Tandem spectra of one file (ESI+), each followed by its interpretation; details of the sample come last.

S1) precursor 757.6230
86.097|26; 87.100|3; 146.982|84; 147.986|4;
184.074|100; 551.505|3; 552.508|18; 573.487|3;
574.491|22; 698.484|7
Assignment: [M+H]+ of SM 38:2;O2, C43H85N2O6P. (p = 0.97). Retention time: 10.5 min. Collision energy 27.5.
Peak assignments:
  184.074 C5H15NO4P+
  86.097 C5H12N+

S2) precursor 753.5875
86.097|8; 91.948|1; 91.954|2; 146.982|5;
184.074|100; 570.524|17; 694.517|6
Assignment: The ion is C41H83N2NaO6P+. Class: Sphingolipids. (p = 0.91). Retention time: 10.5 min. Collision energy 27.5.
Peak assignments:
  694.517 C38H74NNaO6P+ (loss of C3H9N)
  146.982 C2H5NaO4P+
  86.097 C5H12N+

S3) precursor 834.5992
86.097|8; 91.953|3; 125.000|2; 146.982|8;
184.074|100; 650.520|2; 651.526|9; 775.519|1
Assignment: [M+H]+ of PC 40:6, C48H84NO8P. (p = 0.96). Retention time: 10.8 min. Collision energy 27.5.
Peak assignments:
  184.074 C5H15NO4P+
  86.097 C5H12N+

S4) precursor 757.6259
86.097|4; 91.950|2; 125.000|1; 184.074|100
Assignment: [M+H]+ of SM 38:2;O2, C43H85N2O6P. (p = 1.00). Retention time: 10.9 min. Collision energy 27.5.
Peak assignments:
  184.074 C5H15NO4P+
  86.097 C5H12N+

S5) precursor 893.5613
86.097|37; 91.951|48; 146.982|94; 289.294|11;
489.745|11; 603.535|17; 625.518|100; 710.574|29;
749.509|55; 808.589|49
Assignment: Unassigned. Retention time: 11.5 min. Collision energy 27.5.

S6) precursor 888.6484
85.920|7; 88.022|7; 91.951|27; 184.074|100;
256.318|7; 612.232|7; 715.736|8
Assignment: [M+H]+ of PC 44:7, C52H90NO8P (rule-based lipid annotation). Retention time: 11.7 min. Collision energy 27.5.
Peak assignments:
  184.074 C5H15NO4P+

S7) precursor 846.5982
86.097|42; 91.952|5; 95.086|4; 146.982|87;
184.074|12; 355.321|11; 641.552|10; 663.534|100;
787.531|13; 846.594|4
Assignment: The ion is C47H86NNaO8P+. Class: Glycerophospholipids. (p = 0.97). Retention time: 12.1 min. Collision energy 27.5.
Peak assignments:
  846.594 precursor
  787.531 C44H77NaO8P+ (loss of C3H9N)
  355.321 C22H43O3+
  146.982 C2H5NaO4P+
  95.086 C7H11+
  86.097 C5H12N+

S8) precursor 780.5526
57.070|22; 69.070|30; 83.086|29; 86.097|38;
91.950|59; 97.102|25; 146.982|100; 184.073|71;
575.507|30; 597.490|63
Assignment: [M+Na]+ of PC 34:2, C42H80NO8P. This ion alone may not settle the call. (p = 0.92). Retention time: 12.1 min. Collision energy 27.5.
Peak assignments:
  146.982 C2H5NaO4P+
  97.102 C7H13+
  86.097 C5H12N+
  83.086 C6H11+
  69.070 C5H9+
  57.070 C4H9+

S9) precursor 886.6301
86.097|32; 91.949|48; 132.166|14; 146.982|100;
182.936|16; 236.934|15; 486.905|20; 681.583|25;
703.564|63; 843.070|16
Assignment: [M+Na]+ of PC 42:5, C50H90NO8P. This ion alone may not settle the call. (p = 0.93). Retention time: 12.1 min. Collision energy 27.5.
Peak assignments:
  146.982 C2H5NaO4P+
  86.097 C5H12N+

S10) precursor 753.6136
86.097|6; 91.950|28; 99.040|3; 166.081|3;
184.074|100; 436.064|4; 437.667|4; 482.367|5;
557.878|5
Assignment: Not annotated. Retention time: 12.1 min. Collision energy 27.5.

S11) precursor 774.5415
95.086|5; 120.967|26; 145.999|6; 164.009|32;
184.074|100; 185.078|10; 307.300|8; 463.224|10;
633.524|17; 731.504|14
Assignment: The ion is C43H78NNaO7P+. Class: Glycerophospholipids. This ion alone may not settle the call. (p = 0.91). Retention time: 12.5 min. Collision energy 27.5.
Peak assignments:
  731.504 C41H73NaO7P+ (loss of C2H5N)
  463.224 C23H37NaO6P+
  164.009 C2H8NNaO4P+
  145.999 C2H6NNaO3P+
  95.086 C7H11+

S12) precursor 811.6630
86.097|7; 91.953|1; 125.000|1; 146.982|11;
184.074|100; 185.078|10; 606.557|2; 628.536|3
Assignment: [M+H]+ of SM 42:3;O2, C47H91N2O6P. (p = 0.95). Retention time: 12.6 min. Collision energy 27.5.
Peak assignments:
  184.074 C5H15NO4P+
  86.097 C5H12N+

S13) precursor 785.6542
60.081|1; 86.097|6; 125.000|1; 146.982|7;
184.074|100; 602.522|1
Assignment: [M+H]+ of SM 40:2;O2, C45H89N2O6P. (p = 0.94). Retention time: 12.7 min. Collision energy 27.5.
Peak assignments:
  184.074 C5H15NO4P+
  86.097 C5H12N+

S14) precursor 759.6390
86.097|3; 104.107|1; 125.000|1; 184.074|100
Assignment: Ion C43H88N2O6P+, likely [M+H]+ of C43H87N2O6P; structure open. Class: Sphingolipids. (p = 0.97). Retention time: 12.8 min. Collision energy 27.5.
Peak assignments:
  184.074 C5H15NO4P+

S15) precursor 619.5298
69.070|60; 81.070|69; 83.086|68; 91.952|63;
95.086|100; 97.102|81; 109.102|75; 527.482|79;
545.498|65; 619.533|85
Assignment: Tentative composition C39H71O5+. (p = 0.80). Retention time: 13.0 min. Collision energy 27.5.
Peak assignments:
  619.533 precursor
  545.498 C36H65O3+ (loss of C3H6O2)
  527.482 C36H63O2+ (loss of C3H8O3)
  109.102 C8H13+
  97.102 C7H13+
  95.086 C7H11+
  83.086 C6H11+
  81.070 C6H9+
  69.070 C5H9+

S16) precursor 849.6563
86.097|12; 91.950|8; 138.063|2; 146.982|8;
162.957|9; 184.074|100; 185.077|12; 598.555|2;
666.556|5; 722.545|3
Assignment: No annotation. Retention time: 13.1 min. Collision energy 27.5.

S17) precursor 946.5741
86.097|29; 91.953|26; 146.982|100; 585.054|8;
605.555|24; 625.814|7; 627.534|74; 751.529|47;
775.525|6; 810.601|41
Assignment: Unknown. Retention time: 13.1 min. Collision energy 27.5.

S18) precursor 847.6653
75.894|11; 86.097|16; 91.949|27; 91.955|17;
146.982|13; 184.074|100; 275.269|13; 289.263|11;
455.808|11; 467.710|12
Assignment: Unknown. Retention time: 13.2 min. Collision energy 27.5.

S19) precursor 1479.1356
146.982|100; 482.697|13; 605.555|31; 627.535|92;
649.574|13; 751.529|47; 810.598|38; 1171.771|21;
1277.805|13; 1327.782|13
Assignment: No annotation. Retention time: 13.2 min. Collision energy 27.5.

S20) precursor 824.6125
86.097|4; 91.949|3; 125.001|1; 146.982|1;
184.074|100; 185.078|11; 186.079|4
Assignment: The ion is C45H88NNaO8P+. Class: Glycerophospholipids. This ion alone may not settle the call. (p = 0.93). Retention time: 13.2 min. Collision energy 27.5.
Peak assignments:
  86.097 C5H12N+

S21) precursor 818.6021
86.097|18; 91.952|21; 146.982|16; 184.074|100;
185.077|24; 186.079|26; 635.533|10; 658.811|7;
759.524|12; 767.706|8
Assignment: [M+H]+ of PC O-40:7, C48H84NO7P. (p = 0.98). Retention time: 13.2 min. Collision energy 27.5.
Peak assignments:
  184.074 C5H15NO4P+
  86.097 C5H12N+

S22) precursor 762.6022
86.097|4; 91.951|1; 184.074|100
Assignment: [M+H]+ of PC 34:0, C42H84NO8P. (p = 0.92). Retention time: 13.3 min. Collision energy 27.5.
Peak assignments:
  184.074 C5H15NO4P+

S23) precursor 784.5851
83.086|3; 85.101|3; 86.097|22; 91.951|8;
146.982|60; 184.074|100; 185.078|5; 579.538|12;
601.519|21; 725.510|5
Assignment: The ion is C42H84NNaO8P+. Class: Glycerophospholipids. This ion alone may not settle the call. (p = 0.94). Retention time: 13.3 min. Collision energy 27.5.
Peak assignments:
  725.510 C39H75NaO8P+ (loss of C3H9N)
  146.982 C2H5NaO4P+
  86.097 C5H12N+

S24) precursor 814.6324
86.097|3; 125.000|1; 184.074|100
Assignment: [M+H]+ of PC 38:2, C46H88NO8P. (p = 0.93). Retention time: 13.4 min. Collision energy 27.5.
Peak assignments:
  184.074 C5H15NO4P+

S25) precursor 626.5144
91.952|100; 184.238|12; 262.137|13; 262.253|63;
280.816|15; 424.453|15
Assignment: Unknown. Retention time: 13.4 min. Collision energy 27.5.

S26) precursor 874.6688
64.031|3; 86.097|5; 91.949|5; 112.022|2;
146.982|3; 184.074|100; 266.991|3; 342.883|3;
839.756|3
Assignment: Ion C52H93NO7P+, likely [M+H]+ of C52H92NO7P; structure open. Class: Glycerophospholipids. (p = 0.95). Retention time: 13.5 min. Collision energy 27.5.
Peak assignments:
  184.074 C5H15NO4P+
  86.097 C5H12N+

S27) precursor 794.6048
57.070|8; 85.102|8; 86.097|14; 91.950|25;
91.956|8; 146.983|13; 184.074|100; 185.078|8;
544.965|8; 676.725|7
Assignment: [M+H]+ of PC O-38:5, C46H84NO7P. (p = 0.99). Retention time: 13.5 min. Collision energy 27.5.
Peak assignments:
  184.074 C5H15NO4P+
  86.097 C5H12N+
  85.102 C6H13+
  57.070 C4H9+

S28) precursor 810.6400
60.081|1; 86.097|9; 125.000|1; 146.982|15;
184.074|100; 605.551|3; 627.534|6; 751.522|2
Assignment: The ion is C47H89NO7P+. Class: Glycerophospholipids. (p = 0.98). Retention time: 13.7 min. Collision energy 27.5.
Peak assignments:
  627.534 C41H71O4+
  184.074 C5H15NO4P+
  86.097 C5H12N+

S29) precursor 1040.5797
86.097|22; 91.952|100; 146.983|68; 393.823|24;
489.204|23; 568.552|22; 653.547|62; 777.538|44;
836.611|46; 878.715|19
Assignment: Not annotated. Retention time: 13.8 min. Collision energy 27.5.

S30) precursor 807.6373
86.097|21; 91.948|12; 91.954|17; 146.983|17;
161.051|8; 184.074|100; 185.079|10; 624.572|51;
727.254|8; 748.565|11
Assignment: The ion is C45H89N2NaO6P+. Class: Sphingolipids. (p = 0.97). Retention time: 13.9 min. Collision energy 27.5.
Peak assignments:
  748.565 C42H80NNaO6P+ (loss of C3H9N)
  146.983 C2H5NaO4P+
  86.097 C5H12N+

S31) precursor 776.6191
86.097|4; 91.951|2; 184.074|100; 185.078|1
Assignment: [M+H]+ of PC 35:0, C43H86NO8P. (p = 1.00). Retention time: 14.0 min. Collision energy 27.5.
Peak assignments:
  184.074 C5H15NO4P+

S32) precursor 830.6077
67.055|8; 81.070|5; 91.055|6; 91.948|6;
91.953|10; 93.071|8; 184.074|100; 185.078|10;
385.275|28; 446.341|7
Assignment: The ion is C49H85NO7P+. Class: Glycerophospholipids. (p = 0.99). Retention time: 14.1 min. Collision energy 27.5.
Peak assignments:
  184.074 C5H15NO4P+
  93.071 C7H9+
  91.055 C7H7+
  81.070 C6H9+
  67.055 C5H7+

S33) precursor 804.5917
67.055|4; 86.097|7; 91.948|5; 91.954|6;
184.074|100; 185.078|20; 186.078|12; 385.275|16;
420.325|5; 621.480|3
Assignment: Ion C47H83NO7P+, likely [M+H]+ of C47H82NO7P; structure open. Class: Glycerophospholipids. (p = 0.94). Retention time: 14.1 min. Collision energy 27.5.
Peak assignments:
  184.074 C5H15NO4P+
  86.097 C5H12N+
  67.055 C5H7+

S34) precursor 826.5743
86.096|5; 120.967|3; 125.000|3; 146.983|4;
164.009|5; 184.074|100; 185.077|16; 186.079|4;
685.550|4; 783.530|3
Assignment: The ion is C47H82NNaO7P+. Class: Glycerophospholipids. This ion alone may not settle the call. (p = 0.92). Retention time: 14.2 min. Collision energy 27.5.
Peak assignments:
  164.009 C2H8NNaO4P+
  86.096 C5H12N+

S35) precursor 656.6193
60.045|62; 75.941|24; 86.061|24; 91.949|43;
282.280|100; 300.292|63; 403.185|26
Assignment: Ion C40H82NO5+, likely [M+H]+ of C40H81NO5; structure open. Class: Sphingolipids. (p = 0.90). Retention time: 14.2 min. Collision energy 27.5.
Peak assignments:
  300.292 C18H38NO2+
  282.280 C18H36NO+
  86.061 C4H8NO+
  60.045 C2H6NO+

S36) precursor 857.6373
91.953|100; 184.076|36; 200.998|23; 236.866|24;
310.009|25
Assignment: No annotation. Retention time: 14.3 min. Collision energy 27.5.

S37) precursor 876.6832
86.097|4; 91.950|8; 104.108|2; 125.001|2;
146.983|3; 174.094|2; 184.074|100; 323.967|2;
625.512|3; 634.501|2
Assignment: [M+H]+ of PC O-44:6, C52H94NO7P. (p = 0.95). Retention time: 14.3 min. Collision energy 27.5.
Peak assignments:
  184.074 C5H15NO4P+
  86.097 C5H12N+

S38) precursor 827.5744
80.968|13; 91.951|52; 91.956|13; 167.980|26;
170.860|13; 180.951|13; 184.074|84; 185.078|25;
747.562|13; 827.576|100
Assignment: No annotation. Retention time: 14.4 min. Collision energy 27.5.

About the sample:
Organism or sample type: Mus musculus
Instrument: Thermo Q Exactive Orbitrap
Material: blood plasma
Medium: high-fat diet
Treatment: dimethyl fumarate
Run details: sample source: Plasma; chromatography: Reversed phase; Thermo Acclaim C30 (150 x 2.1mm,3um); diet: HFD
Data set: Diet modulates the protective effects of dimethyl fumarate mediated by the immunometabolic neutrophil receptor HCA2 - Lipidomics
